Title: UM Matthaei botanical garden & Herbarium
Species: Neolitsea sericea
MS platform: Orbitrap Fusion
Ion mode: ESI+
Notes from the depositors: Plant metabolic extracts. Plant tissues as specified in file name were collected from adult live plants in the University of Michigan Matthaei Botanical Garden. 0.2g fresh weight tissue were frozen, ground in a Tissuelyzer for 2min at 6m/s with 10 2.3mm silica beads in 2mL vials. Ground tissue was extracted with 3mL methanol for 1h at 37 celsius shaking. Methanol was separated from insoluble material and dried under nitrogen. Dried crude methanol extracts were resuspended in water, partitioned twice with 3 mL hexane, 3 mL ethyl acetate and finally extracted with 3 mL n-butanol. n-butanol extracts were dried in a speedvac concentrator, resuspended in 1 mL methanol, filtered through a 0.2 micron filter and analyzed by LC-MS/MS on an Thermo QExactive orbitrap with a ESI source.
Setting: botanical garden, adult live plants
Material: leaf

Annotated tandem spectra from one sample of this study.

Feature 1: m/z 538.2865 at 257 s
msms = {227.1641: (78, "C13H23O3+"), 209.1536: (100, "C13H21O2+"), 191.1433: (18, "C13H19O+"), 173.1326: (7, "C13H17+"), 167.1432: 10, 151.1119: 10, 145.0498: (6, "C6H9O4+"), 133.1013: (5, "C10H13+"), 133.0496: (25, "C5H9O4+"), 121.1015: (6, "C9H13+"), 115.0393: (26, "C5H7O3+"), 97.0289: (11, "C5H5O2+"), 87.0447: (8, "C4H7O2+"), 85.0290: (7, "C4H5O2+")}
Assignment: Level 3: related to the [M+NH4]+ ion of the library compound, CC1CCC2(O1)C(C)(C)CC(OC1OC(COC3OCC(O)(CO)C3O)C(O)C(O)C1O)CC2(C)O, with -H2 (-2.0157 Da). So [M+NH4]+ of C24H40O12. Treat the relationship as a lead only.

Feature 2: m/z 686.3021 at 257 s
msms = {538.6091: 4, 367.1537: (9, "C22H23O5+"), 343.1528: 8, 331.1541: (100, "C19H23O5+"), 313.1436: (29, "C19H21O4+"), 287.1271: (35, "C17H19O4+"), 285.1119: (9, "C17H17O4+"), 255.1026: (5, "C16H15O3+"), 221.1173: (7, "C13H17O3+"), 219.1027: (7, "C13H15O3+"), 189.0908: (6, "C12H13O2+"), 177.0914: (14, "C11H13O2+"), 163.0755: (11, "C10H11O2+"), 151.0753: (25, "C9H11O2+"), 147.0651: (6, "C6H11O4+"), 137.0600: (12, "C8H9O2+"), 129.0548: (8, "C6H9O3+"), 105.9370: 4, 85.0290: (13, "C4H5O2+")}
Assignment: Likely formula C32H44O15 ([M+NH4]+, ion C32H48NO15+). Class: 2-arylbenzofuran flavonoids.
Structure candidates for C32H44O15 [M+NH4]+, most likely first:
- 0.11 COc1cc(C2Oc3c(OC)cc(CCCO)cc3C2COC2OC(COC3OC(C)C(O)C(O)C3O)C(O)C(O)C2O)ccc1O
- 0.05 COc1cc(C2Oc3c(OC)cc(CCCOC4OC(CO)C(O)C(O)C4O)cc3C2COC2OC(C)C(O)C(O)C2O)ccc1O
- 0.05 COc1cc(C2Oc3c(OC)cc(CCCO)cc3C2COC2OC(CO)C(O)C(O)C2O)ccc1OC1OC(C)C(O)C(O)C1O (in silico)
- 0.79 something else

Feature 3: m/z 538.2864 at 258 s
msms = {227.1641: (80, "C13H23O3+"), 209.1536: (100, "C13H21O2+"), 191.1426: (19, "C13H19O+"), 173.1320: (6, "C13H17+"), 167.1433: (6, "C11H19O+"), 151.1120: (6, "C10H15O+"), 147.1168: (5, "C11H15+"), 145.0494: (5, "C6H9O4+"), 133.1013: (11, "C10H13+"), 133.0496: (27, "C5H9O4+"), 127.0392: (4, "C6H7O3+"), 121.1012: (4, "C9H13+"), 115.0755: (5, "C6H11O2+"), 115.0392: (29, "C5H7O3+"), 97.0288: (10, "C5H5O2+"), 87.0447: (7, "C4H7O2+"), 85.0290: (8, "C4H5O2+"), 69.0341: (5, "C4H5O+")}
Assignment: Likely formula C24H40O12 ([M+NH4]+, ion C24H44NO12+).

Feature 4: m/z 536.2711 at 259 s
msms = {225.1483: (68, "C13H21O3+"), 207.1378: (10, "C13H19O2+"), 181.1222: (31, "C11H17O2+"), 145.0494: (7, "C6H9O4+"), 133.0495: (9, "C5H9O4+"), 127.0391: (5, "C6H7O3+"), 123.0806: (100, "C8H11O+"), 115.0392: (5, "C5H7O3+"), 97.0288: (5, "C5H5O2+"), 85.0290: (8, "C4H5O2+")}
Assignment: Likely formula C24H38O12 ([M+NH4]+, ion C24H42NO12+).

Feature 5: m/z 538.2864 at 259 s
msms = {227.1641: (15, "C13H23O3+"), 209.1535: (100, "C13H21O2+"), 191.1431: (6, "C13H19O+"), 181.1222: (5, "C11H17O2+"), 167.1431: (13, "C11H19O+"), 151.1117: (12, "C10H15O+"), 133.0496: (12, "C5H9O4+"), 115.0392: (12, "C5H7O3+"), 97.0288: (4, "C5H5O2+")}
Assignment: Likely formula C24H40O12 ([M+NH4]+, ion C24H44NO12+).

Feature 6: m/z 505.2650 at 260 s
msms = {337.2000: 5, 235.1695: (5, "C15H23O2+"), 217.1583: (5, "C15H21O+"), 211.1692: (26, "C13H23O2+"), 193.1587: (100, "C13H21O+"), 165.1637: (4, "C12H21+"), 155.1069: (8, "C9H15O2+"), 137.0961: (16, "C9H13O+"), 135.1168: (4, "C10H15+"), 133.0494: (9, "C5H9O4+"), 123.1170: (5, "C9H15+"), 115.0393: (6, "C5H7O3+"), 109.1015: (53, "C8H13+"), 99.0810: (7, "C6H11O+"), 97.0289: (7, "C5H5O2+"), 95.0498: (5, "C6H7O+"), 85.0289: (8, "C4H5O2+"), 83.0497: (6, "C5H7O+"), 73.0290: (6, "C3H5O2+")}
Assignment: Ion formula C24H41O11+; adduct and structure open.

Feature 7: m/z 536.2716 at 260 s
msms = {225.1484: (68, "C13H21O3+"), 207.1380: (8, "C13H19O2+"), 181.1222: (28, "C11H17O2+"), 151.1118: (7, "C10H15O+"), 145.0495: (7, "C6H9O4+"), 133.0496: (23, "C5H9O4+"), 127.0391: (5, "C6H7O3+"), 123.0806: (100, "C8H11O+"), 120.0810: 7, 115.0392: (19, "C5H7O3+"), 97.0288: (9, "C5H5O2+"), 87.0447: (4, "C4H7O2+"), 85.0290: (8, "C4H5O2+")}
Assignment: Likely formula C24H38O12 ([M+NH4]+, ion C24H42NO12+).

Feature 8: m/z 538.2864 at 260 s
msms = {227.1642: (37, "C13H23O3+"), 209.1536: (100, "C13H21O2+"), 191.1428: (9, "C13H19O+"), 167.1430: (9, "C11H19O+"), 151.1118: (8, "C10H15O+"), 133.0495: (10, "C5H9O4+"), 115.0393: (9, "C5H7O3+"), 87.0446: (4, "C4H7O2+")}
Assignment: Likely formula C24H40O12 ([M+NH4]+, ion C24H44NO12+).
